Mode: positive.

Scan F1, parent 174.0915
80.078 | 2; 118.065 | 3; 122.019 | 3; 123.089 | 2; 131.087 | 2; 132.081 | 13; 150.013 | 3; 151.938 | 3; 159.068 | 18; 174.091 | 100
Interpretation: The ion is C11H12NO+. Confidence 0.99. Eluted at 192 s.
Structure candidates for C11H11NO [M+H]+, most likely first: 4-Amino-2-methyl-1-naphthol, Cc1cc(N)c2ccccc2c1O, p=16%; other, p=84%
Peak assignments: 118.065 C8H8N+ (loss of C3H4O); 132.081 C9H10N+ (loss of C2H2O); 159.068 C10H9NO+•; 174.091 precursor

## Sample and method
Species: Homo sapiens
MS platform: Q Exactive
Material: saliva
Extract: 80% methanol
Time: waking
Project: SEED - Saliva Dataset
